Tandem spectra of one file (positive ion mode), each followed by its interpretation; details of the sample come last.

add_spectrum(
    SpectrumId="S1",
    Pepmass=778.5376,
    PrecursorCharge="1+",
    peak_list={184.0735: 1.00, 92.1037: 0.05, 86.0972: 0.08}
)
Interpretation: Fragments are those of a phosphatidylcholine. Mass fits PC 36:6, C44H76NO8P, as [M+H]+. RT = 154 s Collision energy 30.
Peak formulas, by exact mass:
- 86.0972 = C5H12N+
- 184.0735 = C5H15NO4P+

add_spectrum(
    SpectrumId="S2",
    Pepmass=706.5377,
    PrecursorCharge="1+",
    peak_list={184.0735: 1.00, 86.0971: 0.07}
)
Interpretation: Lipid PC 30:0 (C38H76NO8P, [M+H]+); chains and positions are not fixed. Estimated probability 0.93. RT = 160 s Collision energy 30.
Peak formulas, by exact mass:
- 86.0971 = C5H12N+
- 184.0735 = C5H15NO4P+

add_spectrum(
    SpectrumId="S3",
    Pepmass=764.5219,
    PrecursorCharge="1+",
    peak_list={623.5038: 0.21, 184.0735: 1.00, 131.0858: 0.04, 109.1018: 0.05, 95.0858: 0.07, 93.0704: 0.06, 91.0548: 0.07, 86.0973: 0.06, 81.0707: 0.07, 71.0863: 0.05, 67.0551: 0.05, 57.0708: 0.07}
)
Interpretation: Composition C41H76NNaO8P+; not identified further. Likely class: Glycerophospholipids. Another ion of the same compound would help confirm this. Estimated probability 0.98. RT = 165 s Collision energy 30.
Peak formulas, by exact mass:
- 57.0708 = C4H9+
- 67.0551 = C5H7+
- 71.0863 = C5H11+
- 81.0707 = C6H9+
- 86.0973 = C5H12N+
- 91.0548 = C7H7+
- 93.0704 = C7H9+
- 95.0858 = C7H11+
- 109.1018 = C8H13+
- 131.0858 = C10H11+
- 623.5038 = C39H68NaO4+ loss of C2H8NO4P

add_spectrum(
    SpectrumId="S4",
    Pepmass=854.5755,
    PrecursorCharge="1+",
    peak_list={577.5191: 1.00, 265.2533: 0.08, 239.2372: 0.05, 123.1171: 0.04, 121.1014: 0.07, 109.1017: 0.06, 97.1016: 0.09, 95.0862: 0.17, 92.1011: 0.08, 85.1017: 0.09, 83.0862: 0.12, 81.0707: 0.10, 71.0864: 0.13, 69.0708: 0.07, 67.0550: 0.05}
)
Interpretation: phosphatidylinositol; PI 34:1; C43H81O13P; [M+NH4]+. RT = 150 s Collision energy 30.
Peak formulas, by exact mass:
- 67.0550 = C5H7+
- 69.0708 = C5H9+
- 71.0864 = C5H11+
- 81.0707 = C6H9+
- 83.0862 = C6H11+
- 85.1017 = C6H13+
- 95.0862 = C7H11+
- 97.1016 = C7H13+
- 109.1017 = C8H13+
- 121.1014 = C9H13+
- 123.1171 = C9H15+
- 265.2533 = C18H33O+

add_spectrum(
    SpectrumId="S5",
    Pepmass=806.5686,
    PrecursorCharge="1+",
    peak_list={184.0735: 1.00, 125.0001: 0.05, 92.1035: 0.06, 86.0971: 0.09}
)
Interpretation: phosphatidylcholine; PC 38:6; C46H80NO8P; [M+H]+. RT = 159 s Collision energy 30.
Peak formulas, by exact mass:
- 86.0971 = C5H12N+
- 125.0001 = C2H6O4P+
- 184.0735 = C9H12O4+•

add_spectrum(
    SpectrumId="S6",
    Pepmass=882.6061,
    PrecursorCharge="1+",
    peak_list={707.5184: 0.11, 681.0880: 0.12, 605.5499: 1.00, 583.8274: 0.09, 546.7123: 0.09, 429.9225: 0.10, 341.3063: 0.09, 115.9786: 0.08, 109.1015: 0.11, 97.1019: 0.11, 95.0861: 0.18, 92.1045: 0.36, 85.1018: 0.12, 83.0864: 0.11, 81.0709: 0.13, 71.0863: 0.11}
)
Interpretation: Fragments are those of a phosphatidylinositol. Mass fits PI 36:1, C45H85O13P, as [M+NH4]+. RT = 161 s Collision energy 30.
Peak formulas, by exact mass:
- 71.0863 = C5H11+
- 81.0709 = C6H9+
- 83.0864 = C6H11+
- 85.1018 = C6H13+
- 95.0861 = C7H11+
- 97.1019 = C7H13+
- 109.1015 = C8H13+
- 341.3063 = C21H41O3+

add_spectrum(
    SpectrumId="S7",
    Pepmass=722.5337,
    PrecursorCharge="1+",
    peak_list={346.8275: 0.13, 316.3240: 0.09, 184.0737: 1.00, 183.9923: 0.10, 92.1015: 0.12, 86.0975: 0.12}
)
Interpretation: Likely formula C38H76NO9P ([M+H]+, ion C38H77NO9P+). Likely class: Glycerophospholipids. Estimated probability 0.95. RT = 141 s Collision energy 30.
Peak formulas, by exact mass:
- 86.0975 = C5H12N+
- 184.0737 = C5H15NO4P+
- 316.3240 = C19H42NO2+

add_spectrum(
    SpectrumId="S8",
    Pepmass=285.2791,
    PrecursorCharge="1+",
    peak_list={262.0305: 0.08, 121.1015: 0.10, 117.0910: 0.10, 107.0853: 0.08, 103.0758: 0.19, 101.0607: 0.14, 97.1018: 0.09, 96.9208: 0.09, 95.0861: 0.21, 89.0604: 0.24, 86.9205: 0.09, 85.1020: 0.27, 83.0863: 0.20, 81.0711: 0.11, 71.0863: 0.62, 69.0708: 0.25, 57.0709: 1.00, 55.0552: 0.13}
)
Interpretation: Composition C18H37O2+; not identified further. Likely class: Fatty Acyls. Estimated probability 1.00. RT = 130 s Collision energy 30.
Peak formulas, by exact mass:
- 55.0552 = C4H7+
- 57.0709 = C4H9+
- 69.0708 = C5H9+
- 71.0863 = C5H11+
- 81.0711 = C6H9+
- 83.0863 = C6H11+
- 85.1020 = C6H13+
- 95.0861 = C7H11+ loss of C11H26O2
- 97.1018 = C7H13+ loss of C11H24O2
- 101.0607 = C5H9O2+ loss of C13H28
- 103.0758 = C5H11O2+ loss of C13H26
- 107.0853 = C8H11+ loss of C10H26O2
- 117.0910 = C6H13O2+ loss of C12H24
- 121.1015 = C9H13+ loss of C9H24O2

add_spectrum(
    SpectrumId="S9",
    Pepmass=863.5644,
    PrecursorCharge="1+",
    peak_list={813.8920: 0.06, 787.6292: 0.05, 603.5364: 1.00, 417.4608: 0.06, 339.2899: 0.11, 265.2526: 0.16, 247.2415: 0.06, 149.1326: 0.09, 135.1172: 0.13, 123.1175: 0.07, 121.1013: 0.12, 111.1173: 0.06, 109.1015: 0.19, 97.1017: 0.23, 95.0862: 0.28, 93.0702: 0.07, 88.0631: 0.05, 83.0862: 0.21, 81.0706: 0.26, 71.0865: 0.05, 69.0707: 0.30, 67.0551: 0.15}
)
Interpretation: Likely formula C45H83O13P ([M+H]+, ion C45H84O13P+). Likely class: Glycerophospholipids. Estimated probability 0.90. RT = 152 s Collision energy 30.
Peak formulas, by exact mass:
- 67.0551 = C5H7+
- 69.0707 = C5H9+
- 71.0865 = C5H11+
- 81.0706 = C6H9+
- 83.0862 = C6H11+
- 93.0702 = C7H9+
- 95.0862 = C7H11+
- 97.1017 = C7H13+
- 109.1015 = C8H13+
- 111.1173 = C8H15+
- 121.1013 = C9H13+
- 123.1175 = C9H15+
- 135.1172 = C10H15+
- 149.1326 = C11H17+
- 603.5364 = C39H71O4+

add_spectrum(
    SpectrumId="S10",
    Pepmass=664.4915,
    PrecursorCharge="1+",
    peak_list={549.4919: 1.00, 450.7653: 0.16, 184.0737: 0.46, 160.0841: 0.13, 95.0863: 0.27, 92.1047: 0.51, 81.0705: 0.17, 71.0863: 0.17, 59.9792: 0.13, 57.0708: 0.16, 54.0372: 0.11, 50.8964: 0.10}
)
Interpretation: Composition C35H71NO8P+; not identified further. Likely class: Glycerophospholipids. Estimated probability 1.00. RT = 149 s Collision energy 30.
Peak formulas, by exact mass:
- 57.0708 = C4H9+
- 71.0863 = C5H11+
- 81.0705 = C6H9+
- 95.0863 = C7H11+
- 184.0737 = C5H15NO4P+

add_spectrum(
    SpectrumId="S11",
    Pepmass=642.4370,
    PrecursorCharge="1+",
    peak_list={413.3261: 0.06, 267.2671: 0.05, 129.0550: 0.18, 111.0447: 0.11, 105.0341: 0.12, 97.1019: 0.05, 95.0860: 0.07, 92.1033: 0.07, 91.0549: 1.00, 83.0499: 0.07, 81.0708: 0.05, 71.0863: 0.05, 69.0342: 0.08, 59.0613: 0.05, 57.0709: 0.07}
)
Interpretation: Likely formula C38H56O7 ([M+NH4]+, ion C38H60NO7+). Estimated probability 0.91. RT = 151 s Collision energy 30.
Peak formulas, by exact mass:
- 57.0709 = C4H9+
- 69.0342 = C4H5O+
- 71.0863 = C5H11+
- 81.0708 = C6H9+
- 83.0499 = C5H7O+
- 91.0549 = C7H7+
- 95.0860 = C7H11+
- 97.1019 = C7H13+
- 105.0341 = C7H5O+
- 111.0447 = C6H7O2+
- 129.0550 = C6H9O3+

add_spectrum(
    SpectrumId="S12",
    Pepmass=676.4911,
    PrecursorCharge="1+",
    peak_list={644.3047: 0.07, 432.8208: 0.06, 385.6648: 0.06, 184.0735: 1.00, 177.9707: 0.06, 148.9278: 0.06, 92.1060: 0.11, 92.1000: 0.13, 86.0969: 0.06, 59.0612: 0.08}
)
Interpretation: phosphatidylcholine; PC 28:1; C36H70NO8P; [M+H]+. RT = 144 s Collision energy 30.
Peak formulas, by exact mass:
- 86.0969 = C5H12N+
- 184.0735 = C9H12O4+•

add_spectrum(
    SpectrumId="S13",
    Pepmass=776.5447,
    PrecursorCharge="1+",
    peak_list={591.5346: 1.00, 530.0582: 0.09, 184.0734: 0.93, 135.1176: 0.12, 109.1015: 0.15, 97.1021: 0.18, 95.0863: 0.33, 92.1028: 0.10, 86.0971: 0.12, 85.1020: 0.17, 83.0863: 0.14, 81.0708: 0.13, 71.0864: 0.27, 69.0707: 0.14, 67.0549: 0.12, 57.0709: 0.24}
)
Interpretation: [M+H]+ of PS 35:1, C41H78NO10P (rule-based lipid annotation). RT = 156 s Collision energy 30.
Peak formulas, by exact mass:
- 57.0709 = C4H9+
- 67.0549 = C5H7+
- 69.0707 = C5H9+
- 71.0864 = C5H11+
- 81.0708 = C6H9+
- 83.0863 = C6H11+
- 85.1020 = C6H13+
- 95.0863 = C7H11+
- 97.1021 = C7H13+
- 109.1015 = C8H13+
- 135.1176 = C10H15+

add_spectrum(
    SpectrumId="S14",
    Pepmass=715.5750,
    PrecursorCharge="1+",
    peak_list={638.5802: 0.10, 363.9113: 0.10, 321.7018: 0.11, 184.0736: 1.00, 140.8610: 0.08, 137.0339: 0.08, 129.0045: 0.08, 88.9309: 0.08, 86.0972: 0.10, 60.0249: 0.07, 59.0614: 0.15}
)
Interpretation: sphingomyelin; SM 35:2;O2; C40H79N2O6P; [M+H]+. Only the total of carbons and double bonds is known. RT = 158 s Collision energy 30.
Peak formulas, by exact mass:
- 59.0614 = C2H7N2+
- 86.0972 = C5H12N+
- 184.0736 = C5H15NO4P+

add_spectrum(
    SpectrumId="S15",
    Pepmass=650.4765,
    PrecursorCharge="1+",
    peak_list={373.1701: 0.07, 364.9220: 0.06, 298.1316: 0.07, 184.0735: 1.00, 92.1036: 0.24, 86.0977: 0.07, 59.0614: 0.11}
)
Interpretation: phosphatidylcholine; PC 26:0; C34H68NO8P; [M+H]+. RT = 141 s Collision energy 30.
Peak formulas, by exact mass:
- 86.0977 = C5H12N+
- 184.0735 = C5H15NO4P+

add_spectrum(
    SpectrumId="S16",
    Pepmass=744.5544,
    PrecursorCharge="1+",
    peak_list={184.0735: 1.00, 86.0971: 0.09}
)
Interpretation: Composition C41H79NO8P+; not identified further. Likely class: Glycerophospholipids. Estimated probability 1.00. RT = 159 s Collision energy 30.
Peak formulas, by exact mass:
- 86.0971 = C5H12N+
- 184.0735 = C9H12O4+•

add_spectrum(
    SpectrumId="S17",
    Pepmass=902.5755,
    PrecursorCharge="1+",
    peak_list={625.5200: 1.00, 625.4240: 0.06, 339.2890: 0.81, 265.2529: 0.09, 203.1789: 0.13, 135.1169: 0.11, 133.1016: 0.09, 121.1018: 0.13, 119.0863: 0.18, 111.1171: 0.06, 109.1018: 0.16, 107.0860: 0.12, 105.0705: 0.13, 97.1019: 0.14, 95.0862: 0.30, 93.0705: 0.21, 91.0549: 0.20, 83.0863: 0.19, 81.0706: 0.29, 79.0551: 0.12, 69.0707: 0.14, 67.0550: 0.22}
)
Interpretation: Fragments are those of a phosphatidylinositol. Mass fits PI 38:5, C47H81O13P, as [M+NH4]+. Only the total of carbons and double bonds is known. RT = 146 s Collision energy 30.
Peak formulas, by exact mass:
- 67.0550 = C5H7+
- 69.0707 = C5H9+
- 79.0551 = C6H7+
- 81.0706 = C6H9+
- 83.0863 = C6H11+
- 91.0549 = C7H7+
- 93.0705 = C7H9+
- 95.0862 = C7H11+
- 97.1019 = C7H13+
- 105.0705 = C8H9+
- 107.0860 = C8H11+
- 109.1018 = C8H13+
- 111.1171 = C8H15+
- 119.0863 = C9H11+
- 121.1018 = C9H13+
- 133.1016 = C10H13+
- 135.1169 = C10H15+
- 625.4240 = C35H62O7P+
- 625.5200 = C34H74O7P+

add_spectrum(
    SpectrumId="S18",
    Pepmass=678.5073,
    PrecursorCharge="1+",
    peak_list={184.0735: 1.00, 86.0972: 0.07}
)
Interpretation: Composition C36H73NO8P+; not identified further. Likely class: Glycerophospholipids. Estimated probability 1.00. RT = 151 s Collision energy 30.
Peak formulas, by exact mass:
- 86.0972 = C5H12N+
- 184.0735 = C9H12O4+•

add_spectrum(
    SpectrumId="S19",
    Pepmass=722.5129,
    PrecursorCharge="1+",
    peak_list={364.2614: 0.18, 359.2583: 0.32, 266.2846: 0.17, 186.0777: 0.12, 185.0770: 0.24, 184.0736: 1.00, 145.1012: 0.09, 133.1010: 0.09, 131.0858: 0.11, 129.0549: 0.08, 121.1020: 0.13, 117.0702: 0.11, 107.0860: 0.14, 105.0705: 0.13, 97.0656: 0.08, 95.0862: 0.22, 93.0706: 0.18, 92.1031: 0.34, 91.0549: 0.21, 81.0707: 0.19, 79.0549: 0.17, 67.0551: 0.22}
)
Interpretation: Composition C41H73NO7P+; not identified further. Likely class: Glycerophospholipids. Estimated probability 0.99. RT = 166 s Collision energy 30.
Peak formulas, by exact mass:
- 67.0551 = C5H7+
- 79.0549 = C6H7+
- 81.0707 = C6H9+
- 91.0549 = C7H7+
- 93.0706 = C7H9+
- 95.0862 = C7H11+
- 97.0656 = C6H9O+
- 105.0705 = C8H9+
- 107.0860 = C8H11+
- 117.0702 = C9H9+
- 121.1020 = C9H13+
- 129.0549 = C6H9O3+
- 131.0858 = C10H11+
- 145.1012 = C11H13+
- 184.0736 = C5H15NO4P+

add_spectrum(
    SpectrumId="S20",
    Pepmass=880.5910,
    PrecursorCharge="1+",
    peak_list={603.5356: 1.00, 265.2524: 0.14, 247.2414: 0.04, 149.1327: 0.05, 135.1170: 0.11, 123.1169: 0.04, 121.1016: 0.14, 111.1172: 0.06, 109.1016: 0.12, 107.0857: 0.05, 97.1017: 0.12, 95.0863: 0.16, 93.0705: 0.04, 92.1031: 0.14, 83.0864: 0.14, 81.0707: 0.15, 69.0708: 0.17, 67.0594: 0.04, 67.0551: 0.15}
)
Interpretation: PI 36:2, C45H83O13P, [M+NH4]+; phosphatidylinositol by its class-specific fragments. RT = 152 s Collision energy 30.
Peak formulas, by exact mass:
- 67.0551 = C5H7+
- 69.0708 = C5H9+
- 81.0707 = C6H9+
- 83.0864 = C6H11+
- 93.0705 = C7H9+
- 95.0863 = C7H11+
- 97.1017 = C7H13+
- 107.0857 = C8H11+
- 109.1016 = C8H13+
- 111.1172 = C8H15+
- 121.1016 = C9H13+
- 123.1169 = C9H15+
- 135.1170 = C10H15+
- 149.1327 = C11H17+

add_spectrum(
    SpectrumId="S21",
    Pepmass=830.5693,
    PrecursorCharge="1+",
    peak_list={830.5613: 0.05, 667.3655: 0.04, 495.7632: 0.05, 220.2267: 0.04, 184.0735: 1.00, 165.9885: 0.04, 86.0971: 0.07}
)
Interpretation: Lipid: PC 40:8 (C48H80NO8P, [M+H]+). Only the total of carbons and double bonds is known. RT = 160 s Collision energy 30.
Peak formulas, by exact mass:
- 86.0971 = C5H12N+
- 184.0735 = C9H12O4+•

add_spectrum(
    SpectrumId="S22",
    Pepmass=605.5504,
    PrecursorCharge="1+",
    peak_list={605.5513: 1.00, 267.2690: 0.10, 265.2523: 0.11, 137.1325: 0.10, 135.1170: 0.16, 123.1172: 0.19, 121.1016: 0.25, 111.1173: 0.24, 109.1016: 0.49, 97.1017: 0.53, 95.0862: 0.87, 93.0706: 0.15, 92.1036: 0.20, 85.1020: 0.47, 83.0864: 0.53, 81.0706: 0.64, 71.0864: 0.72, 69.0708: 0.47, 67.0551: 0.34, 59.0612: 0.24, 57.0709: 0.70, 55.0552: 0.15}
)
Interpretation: Composition C39H73O4+; not identified further. Likely class: Glycerolipids. Estimated probability 1.00. RT = 160 s Collision energy 30.
Peak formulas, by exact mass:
- 55.0552 = C4H7+
- 57.0709 = C4H9+
- 67.0551 = C5H7+
- 69.0708 = C5H9+
- 71.0864 = C5H11+
- 81.0706 = C6H9+
- 83.0864 = C6H11+
- 85.1020 = C6H13+
- 93.0706 = C7H9+
- 95.0862 = C7H11+
- 97.1017 = C7H13+
- 109.1016 = C8H13+
- 111.1173 = C8H15+
- 121.1016 = C9H13+
- 123.1172 = C9H15+
- 135.1170 = C10H15+
- 137.1325 = C10H17+
- 267.2690 = C18H35O+
- 605.5513 = C39H73O4+ precursor

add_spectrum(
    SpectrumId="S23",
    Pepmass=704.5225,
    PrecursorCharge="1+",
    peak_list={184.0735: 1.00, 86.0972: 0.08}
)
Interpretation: PC 30:1, C38H74NO8P, [M+H]+; phosphatidylcholine by its class-specific fragments. RT = 153 s Collision energy 30.
Peak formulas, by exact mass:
- 86.0972 = C5H12N+
- 184.0735 = C5H15NO4P+

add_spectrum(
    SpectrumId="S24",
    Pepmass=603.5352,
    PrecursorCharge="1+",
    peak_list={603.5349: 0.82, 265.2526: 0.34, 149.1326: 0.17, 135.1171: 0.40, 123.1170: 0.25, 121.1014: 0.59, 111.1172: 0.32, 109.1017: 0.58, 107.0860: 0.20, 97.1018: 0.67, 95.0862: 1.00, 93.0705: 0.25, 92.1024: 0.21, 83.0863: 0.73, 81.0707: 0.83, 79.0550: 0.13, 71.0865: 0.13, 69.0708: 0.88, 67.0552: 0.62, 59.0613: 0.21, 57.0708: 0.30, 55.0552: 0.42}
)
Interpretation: Composition C39H71O4+; not identified further. Likely class: Glycerolipids. Estimated probability 1.00. RT = 151 s Collision energy 30.
Peak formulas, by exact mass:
- 55.0552 = C4H7+
- 57.0708 = C4H9+
- 67.0552 = C5H7+
- 69.0708 = C5H9+
- 71.0865 = C5H11+
- 79.0550 = C6H7+
- 81.0707 = C6H9+
- 83.0863 = C6H11+
- 93.0705 = C7H9+
- 95.0862 = C7H11+
- 97.1018 = C7H13+
- 107.0860 = C8H11+
- 109.1017 = C8H13+
- 111.1172 = C8H15+
- 121.1014 = C9H13+
- 123.1170 = C9H15+
- 135.1171 = C10H15+
- 149.1326 = C11H17+
- 603.5349 = C39H71O4+ precursor

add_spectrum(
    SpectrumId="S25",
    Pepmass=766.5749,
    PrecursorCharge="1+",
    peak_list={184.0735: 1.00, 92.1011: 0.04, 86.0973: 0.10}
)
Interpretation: Level 3: PC O-36:5 | C44H80NO7P | [M+H]+. RT = 166 s Collision energy 30.
Peak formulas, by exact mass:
- 86.0973 = C5H12N+
- 184.0735 = C5H15NO4P+

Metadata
Sample origin: Homo sapiens
Instrument: Thermo Q Exactive Orbitrap
Material: melanoma cells
Method: positive ion mode, C18 reversed phase
Extract: methanol
Strain: A375
Sample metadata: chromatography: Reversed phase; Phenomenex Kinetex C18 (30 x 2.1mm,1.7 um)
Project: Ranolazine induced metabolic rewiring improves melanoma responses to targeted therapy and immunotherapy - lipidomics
